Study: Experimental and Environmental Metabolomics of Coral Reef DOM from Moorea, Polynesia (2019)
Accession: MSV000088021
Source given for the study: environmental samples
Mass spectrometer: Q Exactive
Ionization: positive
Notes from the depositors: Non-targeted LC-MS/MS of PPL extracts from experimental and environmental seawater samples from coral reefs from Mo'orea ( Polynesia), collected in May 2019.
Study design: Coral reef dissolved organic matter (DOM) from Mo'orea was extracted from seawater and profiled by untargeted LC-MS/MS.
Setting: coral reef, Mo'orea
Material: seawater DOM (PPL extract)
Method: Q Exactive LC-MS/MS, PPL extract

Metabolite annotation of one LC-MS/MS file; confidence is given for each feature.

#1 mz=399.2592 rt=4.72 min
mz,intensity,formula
89.0598,100,C4H9O2+
99.0805,47,C6H11O+
133.0860,32,C6H13O3+
81.0701,20,C6H9+
87.0442,18,C4H7O2+
364.1463,15,
399.2565,12,C18H39O9+ precursor
195.1227,12,C8H19O5+
177.1128,12,C8H17O4+
382.1552,12,
143.1068,10,C8H15O2+
86.0965,10,
187.1330,9,C10H19O3+
317.1392,9,
363.1456,8,
346.1364,8,
109.0650,7,C7H9O+
318.1414,7,
95.0492,6,C6H7O+
107.0855,6,C8H11+
229.1226,6,
215.1068,6,C14H15O2+
107.0705,6,C4H11O3+
97.0649,6,C6H9O+
135.0807,6,C9H11O+
119.0858,6,C9H11+
112.9997,6,
123.0803,6,C8H11O+
Which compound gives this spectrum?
Ion C18H39O9+, likely [M+H]+ of C18H38O9; structure open.

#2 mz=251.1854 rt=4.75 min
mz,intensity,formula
117.0911,100,C6H13O2+
159.0806,33,
83.0493,26,C5H7O+
251.1828,24,C12H27O5+ precursor
191.1065,23,
233.1182,22,
177.0911,22,
131.0857,22,C10H11+
121.1013,21,C9H13+
145.1014,20,
149.0962,20,C10H13O+
205.1219,19,
173.0961,17,
187.1119,17,
233.1544,16,
219.1153,16,
107.0856,16,C8H11+
187.0755,16,
105.0699,14,C8H9+
145.0650,14,
175.1331,14,C9H19O3+ loss of C3H8O2
119.0856,13,C9H11+
135.0805,13,C9H11O+
205.0854,13,
81.0702,13,C6H9+
117.0699,12,C9H9+
215.1431,12,
163.0754,12,
What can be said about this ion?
Ion C12H27O5+, likely [M+H]+ of C12H26O5; structure open.

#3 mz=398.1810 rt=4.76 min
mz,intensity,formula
363.1447,100,C19H23O7+ loss of H2O + NH3
381.1555,71,C19H25O8+ loss of NH3
345.1338,66,C19H21O6+ loss of 2 H2O + NH3
317.1389,63,C18H21O5+ loss of CH7NO3
335.1497,42,C18H23O6+ loss of CH5NO2
299.1284,36,C18H19O4+ loss of CH9NO4
271.1335,30,C17H19O3+
99.0441,29,C5H7O2+
345.1709,27,
363.1068,24,
363.1817,23,
398.1798,22,C19H28NO8+ precursor
327.1229,21,C19H19O5+ loss of H9NO3
289.1440,21,C17H21O4+
257.1174,18,C16H17O3+
303.1233,18,C17H19O5+ loss of C2H9NO3
229.1225,17,C15H17O2+
335.1126,16,C17H19O7+ loss of C2H9NO
243.1381,16,C16H19O2+
381.1169,16,
275.1281,16,C16H19O4+
299.1647,16,
327.1600,15,
255.1384,15,C17H19O2+
317.1021,15,C17H17O6+ loss of C2H11NO2
273.1491,15,C17H21O3+
317.1756,15,
215.1066,14,C14H15O2+
Identity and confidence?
Ion C19H28NO8+, likely [M+NH4]+ of C19H24O8; structure open.

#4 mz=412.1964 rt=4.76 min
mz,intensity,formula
377.1605,100,C20H25O7+ loss of H2O + NH3
359.1496,80,C20H23O6+ loss of 2 H2O + NH3
377.1225,76,
331.1545,58,C19H23O5+ loss of CH7NO3
313.1438,54,C19H21O4+ loss of CH9NO4
395.1335,52,
395.1716,46,
331.1177,43,C18H19O6+ loss of C2H11NO2
349.1281,43,C18H21O7+ loss of C2H9NO
359.1118,36,
341.1390,31,C20H21O5+ loss of H9NO3
349.1654,27,C19H25O6+ loss of CH5NO2
285.1488,26,C18H21O3+
285.1125,25,C17H17O4+
303.1232,24,C17H19O5+
271.1333,22,C17H19O3+
317.1389,22,C18H21O5+ loss of C2H9NO3
313.1072,21,C18H17O5+ loss of C2H13NO3
139.0754,21,C8H11O2+
241.1230,20,
243.1384,20,C16H19O2+
303.1595,19,C18H23O4+
229.1228,19,C15H17O2+
257.1177,18,
267.1381,18,C18H19O2+
227.1071,18,
289.1437,18,C17H21O4+
215.1072,17,C14H15O2+
What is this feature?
Ion C20H30NO8+, likely [M+NH4]+ of C20H26O8; structure open.

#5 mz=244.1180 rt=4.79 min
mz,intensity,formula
167.0701,100,C9H11O3+ loss of C2H7NO2
227.0913,56,C11H15O5+ loss of NH3
163.0753,47,C10H11O2+ loss of CH7NO3
209.0807,24,C11H13O4+ loss of H2O + NH3
191.0701,19,C11H11O3+ loss of 2 H2O + NH3
135.0803,19,C9H11O+
139.0752,14,C8H11O2+
107.0854,9,C8H11+
123.0803,3,
147.0803,3,
Annotation?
Composition C11H18NO5+; not identified further.

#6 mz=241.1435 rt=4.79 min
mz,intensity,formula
167.0704,100,C9H11O3+ loss of C4H10O
223.1329,98,C13H19O3+ loss of H2O
205.1225,93,C13H17O2+ loss of 2 H2O
125.0962,87,C8H13O+
107.0856,65,C8H11+
99.0441,42,C5H7O2+
139.0754,35,C8H11O2+
163.1118,33,C11H15O+ loss of C2H6O3
163.0754,29,C10H11O2+ loss of C3H10O2
121.1012,29,C9H13+
181.0862,29,C10H13O3+ loss of C3H8O
145.1013,26,C11H13+ loss of C2H8O4
135.0805,24,C9H11O+
177.0912,22,C11H13O2+ loss of C2H8O2
241.1429,22,C13H21O4+ precursor
183.1017,22,C10H15O3+ loss of C3H6O
93.0699,21,C7H9+
149.0598,19,
181.1220,18,C11H17O2+ loss of C2H4O2
85.0285,18,C4H5O2+
81.0700,18,C6H9+
149.0962,17,C10H13O+ loss of C3H8O3
223.0992,15,
121.0650,15,C8H9O+
123.0805,15,C8H11O+
195.1012,15,C11H15O3+ loss of C2H6O
85.0649,15,C5H9O+
119.0856,14,C9H11+
Identity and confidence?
Ion C13H21O4+, likely [M+H]+ of C13H20O4; structure open.

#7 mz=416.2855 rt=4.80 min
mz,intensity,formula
89.0598,100,C4H9O2+
133.0860,100,C6H13O3+
143.1068,61,C8H15O2+
99.0805,58,C6H11O+
399.2588,43,C18H39O9+ loss of NH3
81.0701,38,C6H9+
87.0442,28,C4H7O2+
363.1442,27,
381.1552,26,
187.1329,22,C10H19O3+
317.1385,18,
335.1491,17,
345.1332,14,
151.0965,13,C6H15O4+
381.1164,13,
335.1124,12,
231.1595,10,
249.1698,10,
363.1064,10,
299.1280,9,
353.1596,9,
86.0966,9,
293.1964,8,
399.1736,8,
303.1229,8,
275.1279,8,
83.0857,8,C6H11+
289.1437,8,
Identity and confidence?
Ion C18H42NO9+, likely [M+NH4]+ of C18H38O9; structure open.

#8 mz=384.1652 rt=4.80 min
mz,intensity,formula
349.1282,100,C18H21O7+ loss of H2O + NH3
367.1389,79,C18H23O8+ loss of NH3
303.1230,56,C17H19O5+ loss of CH7NO3
331.1176,54,C18H19O6+ loss of 2 H2O + NH3
321.1336,48,C17H21O6+ loss of CH5NO2
349.1655,47,
331.1545,44,
285.1124,32,C17H17O4+ loss of CH9NO4
303.1591,31,
257.1174,28,C16H17O3+
285.1485,25,
275.1277,24,C16H19O4+
367.1768,23,
229.1226,21,C15H17O2+
313.1436,20,
384.1680,18,C18H26NO8+ precursor
243.1019,18,C15H15O3+
259.1330,17,C16H19O3+
215.1072,17,C14H15O2+
243.1378,17,C16H19O2+
313.1070,16,C18H17O5+ loss of H9NO3
261.1120,14,C15H17O4+
171.1169,14,C13H15+
257.1535,14,C17H21O2+
241.1227,14,C16H17O2+
213.1276,13,C15H17O+
321.1699,13,
289.1071,13,C16H17O5+ loss of C2H9NO3
Which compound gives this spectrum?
Composition C18H26NO8+; not identified further.

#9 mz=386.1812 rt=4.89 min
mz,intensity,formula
351.1442,100,C18H23O7+ loss of H2O + NH3
333.1333,65,C18H21O6+ loss of 2 H2O + NH3
305.1385,60,C17H21O5+ loss of CH7NO3
369.1546,47,C18H25O8+ loss of NH3
89.0598,41,C4H9O2+
287.1280,40,C17H19O4+ loss of CH9NO4
323.1492,33,C17H23O6+ loss of CH5NO2
259.1331,29,C16H19O3+
315.1228,27,C18H19O5+ loss of H9NO3
333.1704,23,
351.1071,22,
245.1173,21,C15H17O3+
291.1229,21,C16H19O5+ loss of C2H9NO3
277.1436,18,C16H21O4+
243.1388,18,C16H19O2+
351.1810,17,
217.1223,17,C14H17O2+
315.1594,17,
273.1124,17,C16H17O4+
323.1125,17,C16H19O7+ loss of C2H9NO
133.0860,16,C6H13O3+
241.1225,16,C16H17O2+
269.1175,15,C17H17O3+
287.1638,14,
305.1023,14,C16H17O6+ loss of C2H11NO2
309.1337,14,C16H21O6+ loss of C2H7NO2
203.1065,14,C13H15O2+
231.1021,13,
Identity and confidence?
Ion C18H28NO8+, likely [M+NH4]+ of C18H24O8; structure open.

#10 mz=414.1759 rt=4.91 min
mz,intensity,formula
89.0598,100,C4H9O2+
379.1389,78,C19H23O8+ loss of H2O + NH3
133.0860,70,C6H13O3+
361.1280,58,C19H21O7+ loss of 2 H2O + NH3
333.1334,53,C18H21O6+ loss of CH7NO3
351.1439,46,C18H23O7+ loss of CH5NO2
397.1496,43,C19H25O9+ loss of NH3
361.1656,40,
315.1227,38,C18H19O5+ loss of CH9NO4
283.1753,37,
117.0547,37,C5H9O3+
379.1769,37,
177.1126,29,C8H17O4+
287.1280,28,C17H19O4+
315.1596,28,
343.1546,27,
333.1704,24,
343.1173,21,C19H19O6+ loss of H9NO3
319.1179,21,C17H19O6+ loss of C2H9NO3
87.0441,20,C4H7O2+
221.1297,20,
305.1387,19,C17H21O5+
269.1173,17,C17H17O3+
271.1331,17,C17H19O3+
337.1287,17,C17H21O7+ loss of C2H7NO2
273.1123,17,C16H17O4+
99.0441,17,C5H7O2+
297.1488,17,
What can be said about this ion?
Ion C19H28NO9+, likely [M+NH4]+ of C19H24O9; structure open.

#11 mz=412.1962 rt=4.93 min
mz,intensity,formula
377.1605,100,C20H25O7+ loss of H2O + NH3
359.1498,74,C20H23O6+ loss of 2 H2O + NH3
331.1546,62,C19H23O5+ loss of CH7NO3
377.1225,58,
313.1441,49,C19H21O4+ loss of CH9NO4
395.1719,48,
395.1331,46,
331.1178,42,C18H19O6+ loss of C2H11NO2
349.1282,36,C18H21O7+ loss of C2H9NO
359.1116,33,
349.1657,29,C19H25O6+ loss of CH5NO2
285.1488,28,C18H21O3+
341.1390,28,C20H21O5+ loss of H9NO3
271.1334,24,C17H19O3+
303.1232,22,C17H19O5+
285.1126,20,C17H17O4+
313.1075,20,C18H17O5+ loss of C2H13NO3
317.1391,20,C18H21O5+ loss of C2H9NO3
412.2023,19,
299.1284,18,C18H19O4+
303.1597,18,C18H23O4+
267.1382,17,C18H19O2+
257.1173,17,
295.1330,16,C19H19O3+
253.1233,16,C17H17O2+
241.1227,16,
229.1224,15,C15H17O2+
243.1020,15,
Identity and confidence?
Ion C20H30NO8+, likely [M+NH4]+ of C20H26O8; structure open.

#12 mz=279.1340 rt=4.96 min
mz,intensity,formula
261.1238,100,C14H17N2O3+ loss of H2O
219.1132,95,C12H15N2O2+ loss of C2H4O2
279.1346,52,C14H19N2O4+ precursor
235.1443,31,C13H19N2O2+ loss of CO2
220.0970,30,C12H14NO3+ loss of C2H5NO
193.1339,7,C11H17N2O+ loss of C3H2O3
194.1177,7,C11H16NO2+ loss of C3H3NO2
261.1471,5,
215.1066,4,
233.1166,4,
86.0965,4,
173.0962,4,
145.1012,3,
187.1116,3,
105.0700,3,
140.1070,3,
201.0905,3,
What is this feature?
Ion C14H19N2O4+, likely [M+H]+ of C14H18N2O4; structure open.

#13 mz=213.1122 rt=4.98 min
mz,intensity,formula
83.0493,100,C5H7O+
167.1068,86,C10H15O2+ loss of CH2O2
121.1012,54,C9H13+ loss of C2H4O4
151.1118,35,C10H15O+ loss of CH2O3
149.0963,34,C10H13O+ loss of CH2O2 + H2O
195.1017,33,C11H15O3+ loss of H2O
93.0700,18,C7H9+
111.0441,17,C6H7O2+
177.0911,16,C11H13O2+ loss of 2 H2O
131.0856,11,C10H11+ loss of CH6O4
181.0497,9,
107.0856,9,C8H11+
139.1118,7,C9H15O+ loss of C2H2O3
153.0547,7,C8H9O3+ loss of C3H8O
133.1013,7,C10H13+ loss of CH4O4
135.0806,7,C9H11O+ loss of C2H6O3
153.0910,6,C9H13O2+ loss of C2H4O2
123.1168,5,C9H15+ loss of C2H2O4
81.0701,5,C6H9+
79.0544,5,C6H7+
111.0805,4,C7H11O+
105.0700,4,C8H9+
213.1111,4,C11H17O4+ precursor
139.0755,4,C8H11O2+ loss of C3H6O2
140.1434,4,
86.0966,4,
91.0542,4,
101.0598,4,
What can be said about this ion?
Composition C11H17O4+; not identified further.

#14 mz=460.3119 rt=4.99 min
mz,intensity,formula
89.0598,100,C4H9O2+
133.0860,77,C6H13O3+
99.0805,41,C6H11O+
443.2853,32,C20H43O10+ loss of NH3
143.1068,27,C8H15O2+
81.0701,21,C6H9+
87.0442,17,C4H7O2+
177.1123,15,C8H17O4+
187.1327,11,C10H19O3+
195.1228,11,C8H19O5+
151.0967,7,C6H15O4+
231.1590,7,C12H23O4+
249.1700,6,C12H25O5+
107.0704,4,
83.0857,3,
131.0703,3,
337.2221,3,
293.1959,3,
379.1354,3,
86.0966,3,
Identity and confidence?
Ion C20H46NO10+, likely [M+NH4]+ of C20H42O10; structure open.

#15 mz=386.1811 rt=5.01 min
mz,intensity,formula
351.1441,100,C18H23O7+ loss of H2O + NH3
333.1333,64,C18H21O6+ loss of 2 H2O + NH3
305.1386,60,C17H21O5+ loss of CH7NO3
287.1281,43,C17H19O4+ loss of CH9NO4
369.1548,43,C18H25O8+ loss of NH3
323.1494,38,C17H23O6+ loss of CH5NO2
259.1333,30,C16H19O3+
333.1703,25,
315.1227,25,C18H19O5+ loss of H9NO3
245.1177,20,C15H17O3+
351.1812,20,
277.1436,19,C16H21O4+
351.1071,19,
291.1229,19,C16H19O5+ loss of C2H9NO3
217.1225,18,C14H17O2+
115.0755,18,C6H11O2+
287.1640,17,
315.1595,16,
323.1125,15,C16H19O7+ loss of C2H9NO
273.1126,15,C16H17O4+
305.1022,15,C16H17O6+ loss of C2H11NO2
241.1226,15,C16H17O2+
309.1336,14,C16H21O6+ loss of C2H7NO2
203.1068,14,C13H15O2+
227.1072,14,C15H15O2+
231.1381,14,C15H19O2+
269.1178,14,C17H17O3+
173.0962,13,C12H13O+
What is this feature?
Ion C18H28NO8+, likely [M+NH4]+ of C18H24O8; structure open.

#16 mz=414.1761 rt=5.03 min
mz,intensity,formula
379.1386,100,C19H23O8+ loss of H2O + NH3
333.1333,69,C18H21O6+ loss of CH7NO3
361.1277,64,C19H21O7+ loss of 2 H2O + NH3
361.1655,61,
89.0598,61,C4H9O2+
351.1441,51,C18H23O7+ loss of CH5NO2
397.1493,48,C19H25O9+ loss of NH3
379.1766,47,
87.0442,46,C4H7O2+
315.1226,43,C18H19O5+ loss of CH9NO4
315.1593,38,
343.1543,37,
133.0860,37,C6H13O3+
287.1279,32,C17H19O4+
333.1703,30,
131.0703,24,C6H11O3+
343.1170,23,C19H19O6+ loss of H9NO3
305.1386,23,C17H21O5+
273.1124,21,C16H17O4+
319.1178,19,C17H19O6+ loss of C2H9NO3
227.1074,19,C15H15O2+
269.1173,19,C17H17O3+
337.1281,19,C17H21O7+ loss of C2H7NO2
271.1329,18,C17H19O3+
127.0754,18,C7H11O2+
297.1484,18,
243.1380,18,C16H19O2+
241.1225,17,C16H17O2+
Best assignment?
Ion C19H28NO9+, likely [M+NH4]+ of C19H24O9; structure open.

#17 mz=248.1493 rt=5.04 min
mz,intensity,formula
83.0857,100,C6H11+
195.1017,100,C11H15O3+ loss of 2 H2O + NH3
167.1068,99,C10H15O2+ loss of CH7NO3
171.1016,50,C9H15O3+ loss of C2H7NO2
83.0493,34,C5H7O+
125.0962,22,C8H13O+
213.1122,19,C11H17O4+ loss of H2O + NH3
151.1118,15,C10H15O+ loss of CH7NO4
107.0856,13,C8H11+
121.1012,13,C9H13+
149.0962,7,C10H13O+ loss of CH9NO4
153.0911,5,C9H13O2+ loss of C2H9NO3
177.0910,5,C11H13O2+ loss of H9NO3
203.1262,3,
Best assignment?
Ion C11H22NO5+, likely [M+NH4]+ of C11H18O5; structure open.

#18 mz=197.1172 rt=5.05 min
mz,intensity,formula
179.1067,100,C11H15O2+ loss of H2O
197.1172,92,C11H17O3+ precursor
135.1168,56,C10H15+ loss of CH2O3
107.0855,37,C8H11+ loss of C3H6O3
133.1012,36,C10H13+ loss of CH2O2 + H2O
161.0961,30,C11H13O+ loss of 2 H2O
93.0699,10,C7H9+
105.0699,7,C8H9+ loss of C3H8O3
151.1118,5,C10H15O+ loss of CH2O2
121.0648,5,C8H9O+ loss of C3H8O2
91.0542,4,C7H7+
119.0855,4,C9H11+ loss of C2H6O3
137.0961,4,C9H13O+ loss of C2H4O2
109.1012,3,C8H13+ loss of C3H4O3
What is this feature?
C11H16O3, seen as [M+H]+. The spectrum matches Loliolide, CC1(C)CC(O)CC2(C)OC(=O)C=C12 (MSI level 2).

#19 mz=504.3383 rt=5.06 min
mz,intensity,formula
89.0598,100,C4H9O2+
133.0860,63,C6H13O3+
99.0805,36,C6H11O+
487.3119,32,C22H47O11+ loss of NH3
143.1068,20,C8H15O2+
87.0442,17,C4H7O2+
177.1124,16,C8H17O4+
81.0701,16,C6H9+
187.1330,10,C10H19O3+
283.1753,8,C12H27O7+
327.2008,4,C14H31O8+
86.0966,4,
131.0704,4,C6H11O3+
107.0704,4,
Identity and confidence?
Ion C22H50NO11+, likely [M+NH4]+ of C22H46O11; structure open. Class: Organooxygen compounds.

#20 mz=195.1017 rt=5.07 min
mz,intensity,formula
83.0493,100,C5H7O+
151.1118,57,C10H15O+ loss of CO2
149.0962,36,C10H13O+ loss of CH2O2
167.1068,25,C10H15O2+ loss of CO
195.1017,25,C11H15O3+ precursor
121.1012,21,C9H13+ loss of C2H2O3
93.0699,19,C7H9+
177.0910,17,C11H13O2+ loss of H2O
107.0856,14,C8H11+ loss of C3H4O3
133.1012,14,C10H13+ loss of CH2O3
131.0856,14,C10H11+ loss of CH2O2 + H2O
135.0805,13,C9H11O+ loss of C2H4O2
111.0441,10,C6H7O2+ loss of C5H8O
105.0699,9,C8H9+ loss of C3H6O3
79.0544,7,C6H7+
95.0856,6,C7H11+
91.0543,5,C7H7+
81.0700,5,C6H9+
119.0856,5,C9H11+ loss of C2H4O3
121.0648,5,C8H9O+ loss of C3H6O2
109.1012,4,C8H13+ loss of C3H2O3
135.1168,4,
109.0649,4,
95.0492,4,
178.0498,4,
153.0910,3,
159.1170,3,
Identity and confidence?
Composition C11H15O3+; not identified further.

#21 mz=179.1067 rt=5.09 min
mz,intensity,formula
179.1065,100,C11H15O2+ precursor
133.1013,61,C10H13+ loss of CH2O2
161.0963,33,C11H13O+ loss of H2O
105.0700,29,C8H9+ loss of C3H6O2
107.0856,27,C8H11+ loss of C3H4O2
119.0856,26,C9H11+ loss of C2H4O2
137.0600,23,C8H9O2+ loss of C3H6
151.1119,17,C10H15O+ loss of CO
137.0963,16,C9H13O+ loss of C2H2O
91.0543,15,C7H7+ loss of C4H8O2
133.0650,15,C9H9O+ loss of C2H6O
93.0700,15,C7H9+ loss of C4H6O2
161.0599,12,
109.0649,12,C7H9O+ loss of C4H6O
121.0648,11,C8H9O+ loss of C3H6O
95.0492,11,C6H7O+ loss of C5H8O
81.0701,11,C6H9+ loss of C5H6O2
109.1013,9,C8H13+ loss of C3H2O2
123.0804,9,C8H11O+ loss of C3H4O
95.0857,9,C7H11+ loss of C4H4O2
151.0756,8,C9H11O2+ loss of C2H4
79.0544,8,C6H7+
121.1011,5,C9H13+ loss of C2H2O2
162.0552,5,
135.0805,5,C9H11O+ loss of C2H4O
135.1169,5,C10H15+ loss of CO2
143.0859,4,C11H11+ loss of 2 H2O
119.0491,4,C8H7O+ loss of C3H8O
Which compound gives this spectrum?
Composition C11H15O2+; not identified further.

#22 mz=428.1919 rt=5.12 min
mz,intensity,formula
393.1550,100,C20H25O8+ loss of H2O + NH3
375.1442,79,C20H23O7+ loss of 2 H2O + NH3
347.1493,64,C19H23O6+ loss of CH7NO3
329.1386,52,C19H21O5+ loss of CH9NO4
411.1682,43,
365.1602,41,C19H25O7+ loss of CH5NO2
301.1438,36,C18H21O4+
357.1331,31,C20H21O6+ loss of H9NO3
283.1330,25,C18H19O3+
351.1440,25,C18H23O7+ loss of C2H7NO2
333.1335,24,C18H21O6+ loss of C2H9NO3
287.1281,24,C17H19O4+
311.1282,23,C19H19O4+
393.1152,22,
375.1823,21,
315.1229,21,C18H19O5+
120.0810,20,
347.1119,20,C18H19O7+ loss of C2H11NO2
241.1228,19,
235.1105,19,
269.1178,19,C17H17O3+
255.1383,18,C17H19O2+
285.1487,17,C18H21O3+
365.1223,17,C18H21O8+ loss of C2H9NO
357.1708,17,
319.1544,16,C18H23O5+
99.0441,16,C5H7O2+
227.1075,16,C15H15O2+
Identity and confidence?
Composition C20H30NO9+; not identified further.
